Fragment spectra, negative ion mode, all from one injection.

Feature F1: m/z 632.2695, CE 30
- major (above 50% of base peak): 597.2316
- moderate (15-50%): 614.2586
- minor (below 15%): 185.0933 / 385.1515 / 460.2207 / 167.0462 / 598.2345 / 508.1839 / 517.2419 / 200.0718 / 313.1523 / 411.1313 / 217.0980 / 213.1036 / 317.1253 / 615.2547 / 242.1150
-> C28H38N7O10-; most likely C28H39N7O10 as [M-H]-. No structure assigned. Class: Polypeptides. Elutes at 201 s.
Annotated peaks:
167.0462 = C7H7N2O3-
185.0933 = C8H13N2O3-
200.0718 = C12H10NO2-
313.1523 = C13H21N4O5-
460.2207 = C22H30N5O6-
508.1839 = C25H26N5O7-
517.2419 = C24H33N6O7-
597.2316 = C28H33N6O9- loss of H2O + NH3
614.2586 = C28H36N7O9- loss of H2O
Candidates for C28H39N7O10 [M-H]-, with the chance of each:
CC(NC(=O)C1CCCN1C(=O)CNC(=O)C(C)NC(=O)C(Cc1ccccc1)NC(=O)CNC(=O)C(N)CC(=O)O)C(=O)O (in silico) 21%
something else 79%

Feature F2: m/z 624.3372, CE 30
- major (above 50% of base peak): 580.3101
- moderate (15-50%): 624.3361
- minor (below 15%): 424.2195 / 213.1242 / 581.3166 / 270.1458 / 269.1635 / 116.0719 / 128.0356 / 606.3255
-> C28H46N7O9-; most likely C28H47N7O9 as [M-H]-. No structure assigned. Class: Polypeptides. Elutes at 200 s.
Annotated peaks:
213.1242 = C10H17N2O3-
424.2195 = C19H30N5O6-
580.3101 = C26H42N7O8- loss of C2H4O
624.3361 = precursor
Candidates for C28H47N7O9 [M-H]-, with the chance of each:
CC(C)C(N)C(=O)NCC(=O)N1CCCC1C(=O)NC(C(=O)NCC(=O)N1CCCC1C(=O)NC(C(=O)O)C(C)C)C(C)O (in silico) 12%
something else 88%

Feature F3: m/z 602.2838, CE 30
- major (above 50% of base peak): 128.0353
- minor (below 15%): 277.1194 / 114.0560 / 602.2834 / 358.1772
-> C29H40N5O9-; most likely C29H41N5O9 as [M-H]-. No structure assigned. Elutes at 201 s.
Annotated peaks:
128.0353 = C5H6NO3-
277.1194 = C14H17N2O4-
602.2834 = precursor
Candidates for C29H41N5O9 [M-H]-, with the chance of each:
beta-casochemotide-1, CC(C)C(NC(=O)C1CCCN1C(=O)C(N)Cc1ccc(O)cc1)C(=O)NC(CCC(=O)O)C(=O)N1CCCC1C(=O)O 30%
something else 70%

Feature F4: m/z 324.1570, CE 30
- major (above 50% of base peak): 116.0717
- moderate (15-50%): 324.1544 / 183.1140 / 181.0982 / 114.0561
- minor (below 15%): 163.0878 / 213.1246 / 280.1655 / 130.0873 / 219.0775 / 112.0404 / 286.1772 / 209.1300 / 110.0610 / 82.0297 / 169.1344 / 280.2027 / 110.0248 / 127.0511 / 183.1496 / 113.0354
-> C15H22N3O5-; most likely C15H23N3O5 as [M-H]-. No structure assigned. Class: Polypeptides. Elutes at 201 s.
Annotated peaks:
110.0610 = C6H8NO-
112.0404 = C5H6NO2-
114.0561 = C5H8NO2-
116.0717 = C5H10NO2-
130.0873 = C6H12NO2-
163.0878 = C9H11N2O-
181.0982 = C9H13N2O2-
183.1140 = C9H15N2O2-
209.1300 = C11H17N2O2-
213.1246 = C10H17N2O3-
219.0775 = C11H11N2O3-
324.1544 = precursor
Candidates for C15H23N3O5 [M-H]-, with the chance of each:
CC(C)C(NC(=O)C1CCCN1C(=O)C1CCC(=O)N1)C(=O)O (in silico) 22%
something else 78%

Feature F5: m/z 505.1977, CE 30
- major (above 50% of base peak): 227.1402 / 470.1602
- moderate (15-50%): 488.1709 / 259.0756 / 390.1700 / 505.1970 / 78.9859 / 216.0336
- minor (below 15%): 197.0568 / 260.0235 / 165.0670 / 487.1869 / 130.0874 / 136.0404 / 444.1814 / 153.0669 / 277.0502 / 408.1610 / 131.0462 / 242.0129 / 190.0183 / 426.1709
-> C20H33N4O9S-; most likely C20H34N4O9S as [M-H]-. No structure assigned. Class: Polypeptides. Elutes at 200 s.
Annotated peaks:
78.9859 = CH3O2S-
130.0874 = C6H12NO2-
136.0404 = C7H6NO2-
153.0669 = C7H9N2O2-
165.0670 = C8H9N2O2-
197.0568 = C8H9N2O4-
216.0336 = C8H10NO4S-
227.1402 = C11H19N2O3-
260.0235 = C9H10NO6S-
390.1700 = C16H28N3O6S-
408.1610 = C19H26N3O5S- loss of CH7NO4
444.1814 = C19H30N3O7S- loss of CH3NO2
470.1602 = C20H28N3O8S- loss of H2O + NH3
487.1869 = C20H31N4O8S- loss of H2O
488.1709 = C20H30N3O9S- loss of NH3
505.1970 = precursor

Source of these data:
Organism or sample type: Lacticaseibacillus casei
Instrument: Thermo Orbitrap Exploris 120
Genotype: evolved strain
Time: 2 hours
Method: negative ion mode, reversed phase
Dose: 1.5 mM
Material: bacterial cells
Treatment: hydrogen peroxide oxidative stress
Medium: MRS
Data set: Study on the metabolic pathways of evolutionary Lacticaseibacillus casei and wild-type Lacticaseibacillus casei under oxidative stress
